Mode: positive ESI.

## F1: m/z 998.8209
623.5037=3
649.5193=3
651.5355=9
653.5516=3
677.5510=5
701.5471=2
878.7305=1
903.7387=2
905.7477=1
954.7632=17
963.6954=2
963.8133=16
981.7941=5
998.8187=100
Lipid: TG 62:11 (C65H104O6, [M+NH4]+). RT = 614 s.
Annotated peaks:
623.5037: C41H67O4+
649.5193: C43H69O4+
651.5355: C43H71O4+
653.5516: C43H73O4+
677.5510: C45H73O4+
981.7941: C65H105O6+ loss of NH3
998.8187: precursor

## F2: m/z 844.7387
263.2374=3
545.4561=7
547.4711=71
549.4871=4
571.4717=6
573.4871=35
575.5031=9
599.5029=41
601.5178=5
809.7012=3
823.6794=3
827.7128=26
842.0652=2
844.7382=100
[M+NH4]+ of TG 50:4, C53H94O6 (rule-based lipid annotation). RT = 595 s.
Annotated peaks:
545.4561: C35H61O4+
547.4711: C35H63O4+
549.4871: C35H65O4+
571.4717: C37H63O4+
573.4871: C37H65O4+
575.5031: C37H67O4+
599.5029: C39H67O4+
601.5178: C39H69O4+
827.7128: C53H95O6+ loss of NH3
844.7382: precursor

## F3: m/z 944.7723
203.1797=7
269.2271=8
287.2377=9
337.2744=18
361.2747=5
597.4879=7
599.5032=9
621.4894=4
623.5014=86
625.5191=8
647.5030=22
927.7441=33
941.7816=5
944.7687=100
Level 3: TG 58:10 | C61H98O6 | [M+NH4]+. RT = 595 s.
Annotated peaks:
203.1797: C15H23+
269.2271: C20H29+
287.2377: C20H31O+
337.2744: C21H37O3+
361.2747: C23H37O3+
597.4879: C39H65O4+
599.5032: C39H67O4+
621.4894: C41H65O4+
623.5014: C41H67O4+
625.5191: C41H69O4+
647.5030: C43H67O4+
927.7441: C61H99O6+ loss of NH3
944.7687: precursor

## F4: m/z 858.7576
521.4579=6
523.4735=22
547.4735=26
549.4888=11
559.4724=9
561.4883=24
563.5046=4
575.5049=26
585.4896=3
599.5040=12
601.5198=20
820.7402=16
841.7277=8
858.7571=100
Ion formula C54H100NO6+; adduct and structure open. RT = 605 s.
Annotated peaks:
521.4579: C33H61O4+
523.4735: C33H63O4+
547.4735: C35H63O4+
549.4888: C35H65O4+
559.4724: C36H63O4+
561.4883: C36H65O4+
563.5046: C36H67O4+
575.5049: C37H67O4+
585.4896: C38H65O4+
599.5040: C39H67O4+
601.5198: C39H69O4+
820.7402: C51H98NO6+ loss of C3H2
841.7277: C54H97O6+ loss of NH3
858.7571: precursor

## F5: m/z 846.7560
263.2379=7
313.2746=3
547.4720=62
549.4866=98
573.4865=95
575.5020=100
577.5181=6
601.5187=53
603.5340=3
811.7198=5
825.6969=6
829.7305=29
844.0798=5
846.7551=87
Lipid: TG 50:3 (C53H96O6, [M+NH4]+). RT = 607 s.
Annotated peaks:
263.2379: C18H31O+
547.4720: C35H63O4+
549.4866: C35H65O4+
573.4865: C37H65O4+
575.5020: C37H67O4+
577.5181: C37H69O4+
601.5187: C39H69O4+
811.7198: C53H95O5+ loss of H2O + NH3
829.7305: C53H97O6+ loss of NH3
846.7551: precursor

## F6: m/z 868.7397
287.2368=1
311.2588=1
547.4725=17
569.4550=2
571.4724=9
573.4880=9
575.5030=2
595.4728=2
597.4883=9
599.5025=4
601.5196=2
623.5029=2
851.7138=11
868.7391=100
triacylglycerol; TG 52:6; C55H94O6; [M+NH4]+. RT = 589 s.
Annotated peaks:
287.2368: C20H31O+
311.2588: C19H35O3+
547.4725: C35H63O4+
569.4550: C37H61O4+
571.4724: C37H63O4+
573.4880: C37H65O4+
575.5030: C37H67O4+
595.4728: C39H63O4+
597.4883: C39H65O4+
599.5025: C39H67O4+
601.5196: C39H69O4+
623.5029: C41H67O4+
851.7138: C55H95O6+ loss of NH3
868.7391: precursor

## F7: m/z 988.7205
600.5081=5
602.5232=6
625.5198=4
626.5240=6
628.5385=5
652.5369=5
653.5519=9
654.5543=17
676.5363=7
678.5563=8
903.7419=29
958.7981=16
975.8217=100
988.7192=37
Not annotated. RT = 616 s

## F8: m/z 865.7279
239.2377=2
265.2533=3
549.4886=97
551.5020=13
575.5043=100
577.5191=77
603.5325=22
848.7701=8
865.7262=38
Best ion formula, uncertain: C54H98NaO6+. RT = 617 s.
Annotated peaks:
603.5325: C37H72NaO4+
865.7262: precursor

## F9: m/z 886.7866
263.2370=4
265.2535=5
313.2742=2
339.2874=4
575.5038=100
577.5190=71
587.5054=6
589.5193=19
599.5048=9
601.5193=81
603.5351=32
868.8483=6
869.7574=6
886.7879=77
triacylglycerol; TG 53:4; C56H100O6; [M+NH4]+. RT = 620 s.
Annotated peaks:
265.2535: C18H33O+
575.5038: C37H67O4+
577.5190: C37H69O4+
587.5054: C38H67O4+
589.5193: C38H69O4+
599.5048: C39H67O4+
601.5193: C39H69O4+
603.5351: C39H71O4+
869.7574: C56H101O6+ loss of NH3
886.7879: precursor

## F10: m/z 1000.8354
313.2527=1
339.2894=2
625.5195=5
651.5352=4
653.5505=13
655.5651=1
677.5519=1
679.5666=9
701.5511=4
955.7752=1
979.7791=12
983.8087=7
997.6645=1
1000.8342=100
[M+NH4]+ of TG 62:10, C65H106O6 (rule-based lipid annotation). RT = 624 s.
Annotated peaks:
313.2527: C22H33O+
339.2894: C21H39O3+
625.5195: C41H69O4+
651.5352: C43H71O4+
653.5505: C43H73O4+
655.5651: C43H75O4+
677.5519: C45H73O4+
679.5666: C45H75O4+
701.5511: C47H73O4+
955.7752: C63H103O6+ loss of C2H7N
983.8087: C65H107O6+ loss of NH3
1000.8342: precursor

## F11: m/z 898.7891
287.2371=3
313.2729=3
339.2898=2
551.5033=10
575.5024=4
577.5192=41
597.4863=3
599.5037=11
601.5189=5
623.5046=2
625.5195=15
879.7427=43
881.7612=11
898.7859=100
triacylglycerol; TG 54:5; C57H100O6; [M+NH4]+. RT = 622 s.
Annotated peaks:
287.2371: C20H31O+
313.2729: C19H37O3+
339.2898: C21H39O3+
551.5033: C35H67O4+
575.5024: C37H67O4+
577.5192: C37H69O4+
597.4863: C39H65O4+
599.5037: C39H67O4+
601.5189: C39H69O4+
625.5195: C41H69O4+
881.7612: C57H101O6+ loss of NH3
898.7859: precursor

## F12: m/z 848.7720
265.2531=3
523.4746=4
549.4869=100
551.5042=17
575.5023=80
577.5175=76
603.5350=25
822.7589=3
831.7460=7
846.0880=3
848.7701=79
triacylglycerol; TG 50:2; C53H98O6; [M+NH4]+. RT = 617 s.
Annotated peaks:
549.4869: C35H65O4+
551.5042: C35H67O4+
575.5023: C37H67O4+
577.5175: C37H69O4+
603.5350: C39H71O4+
831.7460: C53H99O6+ loss of NH3
848.7701: precursor

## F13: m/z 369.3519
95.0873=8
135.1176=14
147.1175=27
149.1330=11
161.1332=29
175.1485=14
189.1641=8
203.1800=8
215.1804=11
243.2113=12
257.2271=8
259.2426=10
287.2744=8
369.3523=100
Ion formula C27H45+; adduct and structure open. Possibly formed in the source. RT = 629 s.
Annotated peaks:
135.1176: C10H15+
147.1175: C11H15+
149.1330: C11H17+
161.1332: C12H17+
175.1485: C13H19+
189.1641: C14H21+
203.1800: C15H23+
215.1804: C16H23+
243.2113: C18H27+
257.2271: C19H29+
259.2426: C19H31+
287.2744: C21H35+ loss of C6H10
369.3523: precursor

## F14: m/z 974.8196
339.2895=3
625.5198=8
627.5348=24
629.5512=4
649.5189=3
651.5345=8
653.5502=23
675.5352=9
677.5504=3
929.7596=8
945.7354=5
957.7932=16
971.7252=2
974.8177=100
Level 3: TG 60:9 | C63H104O6 | [M+NH4]+. RT = 618 s.
Annotated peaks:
339.2895: C21H39O3+
625.5198: C41H69O4+
627.5348: C41H71O4+
629.5512: C41H73O4+
649.5189: C43H69O4+
651.5345: C43H71O4+
653.5502: C43H73O4+
675.5352: C45H71O4+
677.5504: C45H73O4+
929.7596: C61H101O6+ loss of C2H7N
957.7932: C63H105O6+ loss of NH3
974.8177: precursor

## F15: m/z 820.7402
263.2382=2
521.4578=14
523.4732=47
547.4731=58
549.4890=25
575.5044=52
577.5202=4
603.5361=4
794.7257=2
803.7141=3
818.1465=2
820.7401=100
Lipid: TG 48:2 (C51H94O6, [M+NH4]+). RT = 605 s.
Annotated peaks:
521.4578: C33H61O4+
523.4732: C33H63O4+
547.4731: C35H63O4+
549.4890: C35H65O4+
575.5044: C37H67O4+
577.5202: C37H69O4+
603.5361: C39H71O4+
803.7141: C51H95O6+ loss of NH3
820.7401: precursor

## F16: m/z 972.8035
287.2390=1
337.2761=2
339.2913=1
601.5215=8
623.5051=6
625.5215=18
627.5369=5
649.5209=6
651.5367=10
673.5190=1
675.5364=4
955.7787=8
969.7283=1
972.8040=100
[M+NH4]+ of TG 60:10, C63H102O6 (rule-based lipid annotation). RT = 608 s.
Annotated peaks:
287.2390: C20H31O+
337.2761: C21H37O3+
339.2913: C21H39O3+
601.5215: C39H69O4+
623.5051: C41H67O4+
625.5215: C41H69O4+
627.5369: C41H71O4+
649.5209: C43H69O4+
651.5367: C43H71O4+
673.5190: C45H69O4+
675.5364: C45H71O4+
955.7787: C63H103O6+ loss of NH3
972.8040: precursor

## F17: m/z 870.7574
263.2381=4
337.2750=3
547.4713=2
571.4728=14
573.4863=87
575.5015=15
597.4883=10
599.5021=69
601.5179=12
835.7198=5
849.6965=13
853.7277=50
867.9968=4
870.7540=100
Level 3: TG 52:5 | C55H96O6 | [M+NH4]+. Only the total of carbons and double bonds is known. RT = 597 s.
Annotated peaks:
263.2381: C18H31O+
571.4728: C37H63O4+
573.4863: C37H65O4+
597.4883: C39H65O4+
599.5021: C39H67O4+
601.5179: C39H69O4+
835.7198: C55H95O5+ loss of H2O + NH3
853.7277: C55H97O6+ loss of NH3
870.7540: precursor

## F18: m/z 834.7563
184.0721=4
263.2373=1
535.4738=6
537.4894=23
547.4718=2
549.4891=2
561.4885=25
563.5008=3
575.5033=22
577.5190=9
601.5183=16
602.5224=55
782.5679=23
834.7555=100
Lipid: TG 49:2 (C52H96O6, [M+NH4]+). RT = 615 s.
Annotated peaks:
535.4738: C34H63O4+
537.4894: C34H65O4+
549.4891: C35H65O4+
561.4885: C36H65O4+
575.5033: C37H67O4+
577.5190: C37H69O4+
834.7555: precursor

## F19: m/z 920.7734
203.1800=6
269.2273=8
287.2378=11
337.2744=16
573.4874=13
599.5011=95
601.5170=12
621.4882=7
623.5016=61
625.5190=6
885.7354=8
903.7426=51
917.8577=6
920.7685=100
triacylglycerol; TG 56:8; C59H98O6; [M+NH4]+. RT = 598 s.
Annotated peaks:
203.1800: C15H23+
269.2273: C20H29+
287.2378: C20H31O+
337.2744: C21H37O3+
573.4874: C37H65O4+
621.4882: C41H65O4+
623.5016: C41H67O4+
625.5190: C41H69O4+
885.7354: C59H97O5+ loss of H2O + NH3
903.7426: C59H99O6+ loss of NH3
920.7685: precursor

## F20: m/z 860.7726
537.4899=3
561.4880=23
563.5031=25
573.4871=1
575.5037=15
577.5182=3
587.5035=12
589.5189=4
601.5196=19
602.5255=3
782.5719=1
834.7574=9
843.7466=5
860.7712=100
Ion formula C54H102NO6+; adduct and structure open. RT = 615 s.
Annotated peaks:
537.4899: C34H65O4+
561.4880: C36H65O4+
563.5031: C36H67O4+
573.4871: C37H65O4+
575.5037: C37H67O4+
577.5182: C37H69O4+
587.5035: C38H67O4+
589.5189: C38H69O4+
601.5196: C39H69O4+
834.7574: C52H100NO6+ loss of C2H2
843.7466: C54H99O6+ loss of NH3
860.7712: precursor

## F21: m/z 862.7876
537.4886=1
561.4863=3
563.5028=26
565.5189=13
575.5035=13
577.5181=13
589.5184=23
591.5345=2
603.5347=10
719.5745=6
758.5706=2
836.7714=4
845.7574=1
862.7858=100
triacylglycerol; TG 51:2; C54H100O6; [M+NH4]+. RT = 628 s.
Annotated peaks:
537.4886: C34H65O4+
561.4863: C36H65O4+
563.5028: C36H67O4+
565.5189: C36H69O4+
575.5035: C37H67O4+
577.5181: C37H69O4+
589.5184: C38H69O4+
591.5345: C38H71O4+
603.5347: C39H71O4+
836.7714: C52H102NO6+ loss of C2H2
845.7574: C54H101O6+ loss of NH3
862.7858: precursor

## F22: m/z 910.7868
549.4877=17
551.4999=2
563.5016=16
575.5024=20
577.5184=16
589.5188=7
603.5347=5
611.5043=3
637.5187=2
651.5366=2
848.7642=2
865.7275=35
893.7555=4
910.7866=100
Ion C58H104NO6+, likely [M+NH4]+ of C58H100O6; structure open. RT = 618 s.
Annotated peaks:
549.4877: C35H65O4+
563.5016: C36H67O4+
575.5024: C37H67O4+
577.5184: C37H69O4+
589.5188: C38H69O4+
603.5347: C39H71O4+
611.5043: C40H67O4+
637.5187: C42H69O4+
651.5366: C43H71O4+
865.7275: C56H97O6+ loss of C2H7N
910.7866: precursor

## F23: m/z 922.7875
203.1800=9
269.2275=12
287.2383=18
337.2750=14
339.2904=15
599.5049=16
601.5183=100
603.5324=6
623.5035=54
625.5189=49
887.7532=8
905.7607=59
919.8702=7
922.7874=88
[M+NH4]+ of TG 56:7, C59H100O6 (rule-based lipid annotation). RT = 608 s.
Annotated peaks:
203.1800: C15H23+
269.2275: C20H29+
287.2383: C20H31O+
337.2750: C21H37O3+
339.2904: C21H39O3+
599.5049: C39H67O4+
601.5183: C39H69O4+
623.5035: C41H67O4+
625.5189: C41H69O4+
887.7532: C59H99O5+ loss of H2O + NH3
905.7607: C59H101O6+ loss of NH3
922.7874: precursor

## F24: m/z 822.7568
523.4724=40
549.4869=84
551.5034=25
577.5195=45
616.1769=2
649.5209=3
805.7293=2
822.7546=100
Level 3: TG 48:1 | C51H96O6 | [M+NH4]+. RT = 617 s.
Annotated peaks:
523.4724: C33H63O4+
549.4869: C35H65O4+
551.5034: C35H67O4+
577.5195: C37H69O4+
822.7546: precursor

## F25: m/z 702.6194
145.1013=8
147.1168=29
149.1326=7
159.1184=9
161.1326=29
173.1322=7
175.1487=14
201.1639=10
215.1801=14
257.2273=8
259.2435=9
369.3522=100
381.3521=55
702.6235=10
Fragments are those of a cholesteryl ester. Mass fits CE 21:5, C48H76O2, as [M+NH4]+. RT = 629 s.
Annotated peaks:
145.1013: C11H13+
147.1168: C11H15+
149.1326: C11H17+
161.1326: C12H17+
173.1322: C13H17+
175.1487: C13H19+
201.1639: C15H21+
215.1801: C16H23+
257.2273: C19H29+
259.2435: C19H31+
369.3522: C27H45+
381.3521: C28H45+
702.6235: precursor

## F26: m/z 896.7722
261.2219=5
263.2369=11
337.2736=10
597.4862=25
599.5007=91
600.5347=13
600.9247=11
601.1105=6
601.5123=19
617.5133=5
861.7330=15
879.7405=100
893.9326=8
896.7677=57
triacylglycerol; TG 54:6; C57H98O6; [M+NH4]+. RT = 600 s.
Annotated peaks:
261.2219: C18H29O+
263.2369: C18H31O+
337.2736: C21H37O3+
597.4862: C39H65O4+
600.5347: C39H70NO3+
617.5133: C39H69O5+
861.7330: C57H97O5+ loss of H2O + NH3
896.7677: precursor

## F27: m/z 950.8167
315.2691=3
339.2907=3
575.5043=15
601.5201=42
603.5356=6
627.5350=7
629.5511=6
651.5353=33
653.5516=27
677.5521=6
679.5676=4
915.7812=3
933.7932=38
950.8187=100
Level 3: TG 58:7 | C61H104O6 | [M+NH4]+. RT = 621 s.
Annotated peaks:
315.2691: C22H35O+
339.2907: C21H39O3+
575.5043: C37H67O4+
601.5201: C39H69O4+
603.5356: C39H71O4+
627.5350: C41H71O4+
629.5511: C41H73O4+
651.5353: C43H71O4+
653.5516: C43H73O4+
677.5521: C45H73O4+
679.5676: C45H75O4+
915.7812: C61H103O5+ loss of H2O + NH3
933.7932: C61H105O6+ loss of NH3
950.8187: precursor

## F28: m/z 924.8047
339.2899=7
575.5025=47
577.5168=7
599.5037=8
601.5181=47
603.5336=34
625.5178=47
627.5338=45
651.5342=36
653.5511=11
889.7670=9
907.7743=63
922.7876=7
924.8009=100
Level 3: TG 56:6 | C59H102O6 | [M+NH4]+. RT = 618 s.
Annotated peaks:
339.2899: C21H39O3+
575.5025: C37H67O4+
599.5037: C39H67O4+
601.5181: C39H69O4+
603.5336: C39H71O4+
625.5178: C41H69O4+
627.5338: C41H71O4+
651.5342: C43H71O4+
653.5511: C43H73O4+
889.7670: C59H101O5+ loss of H2O + NH3
907.7743: C59H103O6+ loss of NH3
924.8009: precursor

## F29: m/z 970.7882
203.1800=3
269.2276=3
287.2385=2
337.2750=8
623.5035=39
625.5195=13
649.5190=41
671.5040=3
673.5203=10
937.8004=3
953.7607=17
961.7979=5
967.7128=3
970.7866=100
[M+NH4]+ of TG 60:11, C63H100O6 (rule-based lipid annotation). RT = 601 s.
Annotated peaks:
203.1800: C15H23+
269.2276: C20H29+
287.2385: C20H31O+
337.2750: C21H37O3+
623.5035: C41H67O4+
625.5195: C41H69O4+
649.5190: C43H69O4+
671.5040: C45H67O4+
673.5203: C45H69O4+
953.7607: C63H101O6+ loss of NH3
970.7866: precursor

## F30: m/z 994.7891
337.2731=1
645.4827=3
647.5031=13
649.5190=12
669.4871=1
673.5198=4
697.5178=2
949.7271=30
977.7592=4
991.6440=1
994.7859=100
Lipid: TG 62:13 (C65H100O6, [M+NH4]+). RT = 596 s.
Annotated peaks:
647.5031: C43H67O4+
649.5190: C43H69O4+
673.5198: C45H69O4+
697.5178: C47H69O4+
949.7271: C63H97O6+ loss of C2H7N
977.7592: C65H101O6+ loss of NH3
994.7859: precursor

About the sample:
Organism: Mus musculus
Treatment: control diet (maternal)
Method: QTOF positive mode
Material: plasma
Time: 10.4 months of age
Title: Metabolomics Workbench ST000779 - GNPS - Lipidomics pilot project for mice exposure to bisphenol A and high fat diets
